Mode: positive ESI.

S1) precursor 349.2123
(224.1282, 999)[C12H18NO3+] (196.0974, 240)[C10H14NO3+] (225.1317, 137) (108.0809, 105)[C7H10N+] (349.2129, 86)[C19H29N2O4+ precursor] (126.0916, 58)[C7H12NO+] (83.0857, 44)[C6H11+] (197.1007, 29) (55.0548, 24) (168.1021, 21)
C19H29N2O4+ fits the precursor and fragments; [M+H]+ of C19H28N2O4. Structure not assigned. Observed at 3.8 min.

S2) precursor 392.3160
(374.3053, 999)[C24H40NO2+ (H2O lost)] (357.2787, 795)[C24H37O2+ (H2O + NH3 lost)] (392.3158, 298)[C24H42NO3+ precursor] (375.3086, 298) (147.1170, 233)[C11H15+] (81.0700, 230)[C6H9+] (358.2821, 229) (109.1013, 229)[C8H13+] (135.1171, 224)[C10H15+] (95.0855, 222)[C7H11+] (149.1326, 216)[C11H17+] (161.1325, 188)[C12H17+] (107.0856, 185)[C8H11+] (215.1794, 179)[C16H23+] (121.1013, 173)[C9H13+] (247.1692, 155)[C16H23O2+] (163.1481, 140)[C12H19+] (175.1483, 136)[C13H19+] (133.1014, 130)[C10H13+] (261.1848, 122)[C17H25O2+] (221.1536, 121)[C14H21O2+] (201.1642, 110)[C15H21+] (149.0235, 109)[C8H5O3+] (119.0857, 105)[C9H11+] (93.0699, 101)[C7H9+] (195.1384, 96)[C12H19O2+] (275.2005, 94)[C18H27O2+] (83.0856, 93)[C6H11+]
The ion is C24H42NO3+. Confidence 1.00. Observed at 3.9 min.

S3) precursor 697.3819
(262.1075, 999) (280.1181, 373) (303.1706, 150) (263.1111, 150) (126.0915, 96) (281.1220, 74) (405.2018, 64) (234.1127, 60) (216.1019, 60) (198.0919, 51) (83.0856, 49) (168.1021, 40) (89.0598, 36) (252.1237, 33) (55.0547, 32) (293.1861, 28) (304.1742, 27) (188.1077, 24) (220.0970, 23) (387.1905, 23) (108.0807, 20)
Unknown. Observed at 3.9 min.

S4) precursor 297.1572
(297.1575, 999)[C16H22N2NaO2+ precursor] (147.0659, 161) (95.0858, 45)[C7H11+] (121.1015, 43)[C9H13+] (232.9285, 42) (91.8886, 42) (67.0547, 42)[C5H7+] (250.0970, 40) (57.0704, 39)[C4H9+] (111.9075, 37) (167.1654, 37) (200.0519, 36) (123.0807, 34)[C8H11O+] (217.0672, 34) (109.1016, 34)[C8H13+] (208.1517, 34) (211.1241, 32)[C14H15N2+ (C2H7NaO2 lost)] (166.9779, 32) (144.9494, 29) (55.0549, 27)[C4H7+] (53.0363, 25)
The ion is C16H22N2NaO2+. This ion alone may not settle the call. Confidence 0.91. Observed at 3.9 min.

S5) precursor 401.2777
(401.2776, 999)[C22H38N2NaO3+ precursor] (246.1098, 49)[C12H17NNaO3+] (383.2674, 20)[C22H36N2NaO2+ (H2O lost)] (91.8889, 12) (136.0843, 12) (207.1497, 11)[C12H19N2O+] (181.1341, 10)[C10H17N2O+] (141.0691, 10)[C11H9+] (163.0807, 9) (374.8246, 9) (67.0546, 9)[C5H7+] (100.0229, 8) (95.0856, 8)[C7H11+] (104.9422, 8) (107.0855, 8)[C8H11+] (368.3312, 8) (66.9040, 7) (51.8955, 6) (50.0211, 6)
The ion is C22H38N2NaO3+. This ion alone may not settle the call. Confidence 0.92. Observed at 3.9 min.

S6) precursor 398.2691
(135.0807, 999)[C9H11O+] (178.1229, 892)[C11H16NO+] (398.2691, 228)[C25H36NO3+ precursor] (121.0650, 208)[C8H9O+] (380.2589, 122)[C25H34NO2+ (H2O lost)] (179.1261, 111) (136.0842, 100) (147.0806, 67)[C10H11O+] (59.0496, 55)[C3H7O+] (215.1431, 54)[C15H19O+] (381.2613, 45) (159.0803, 35) (71.0858, 28) (70.0654, 25) (173.0962, 24) (111.0442, 23) (107.0856, 21) (91.8879, 21) (81.0700, 20)
The ion is C25H36NO3+. Confidence 1.00. Observed at 3.9 min.

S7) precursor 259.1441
(259.1441, 999)[C15H19N2O2+ precursor] (231.1492, 724)[C14H19N2O+ (CO lost)] (232.1528, 122) (122.0602, 101)[C7H8NO+] (189.1025, 90)[C11H13N2O+ (C4H6O lost)] (214.1228, 69)[C14H16NO+ (CH3NO lost)] (216.1382, 68)[C14H18NO+ (HNCO lost)] (203.1547, 44)[C13H19N2+ (C2O2 lost)] (216.1256, 43) (95.0855, 34)[C7H11+] (81.0701, 34)[C6H9+] (138.0917, 33)[C8H12NO+] (97.0648, 33)[C6H9O+] (203.1184, 32)[C12H15N2O+ (C3H4O lost)] (94.0652, 29) (109.1012, 27) (121.1015, 26) (188.1307, 25) (69.0702, 23) (107.0858, 23) (120.0812, 17) (67.0546, 16) (111.0808, 16) (230.1055, 16) (190.1056, 15)
The ion is C15H19N2O2+. Confidence 1.00. Observed at 4.0 min.

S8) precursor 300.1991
(163.1481, 999)[C12H19+] (283.1727, 545)[C16H27O2S+ (NH3 lost)] (81.0701, 496)[C6H9+] (93.0699, 416)[C7H9+] (121.1015, 328)[C9H13+] (107.0857, 318)[C8H11+] (89.0599, 285) (95.0856, 276)[C7H11+] (109.1014, 272)[C8H13+] (79.0545, 258)[C6H7+] (74.0967, 256)[C4H12N+] (69.0703, 208)[C5H9+] (119.0857, 205)[C9H11+] (67.0546, 202)[C5H7+] (161.1325, 193)[C12H17+] (187.1484, 191)[C14H19+] (164.1517, 190) (139.0758, 186)[C8H11O2+] (205.1591, 186)[C14H21O+ (C2H9NOS lost)] (135.0807, 185)[C9H11O+] (125.0599, 183)[C7H9O2+] (153.0913, 180)[C9H13O2+] (145.1013, 161)[C11H13+] (83.0856, 160)[C6H11+] (123.1171, 147)[C9H15+] (215.0708, 143) (112.0760, 142)[C6H10NO+] (123.0807, 132)[C8H11O+]
The ion is C16H30NO2S+. Confidence 0.93. Observed at 4.1 min.
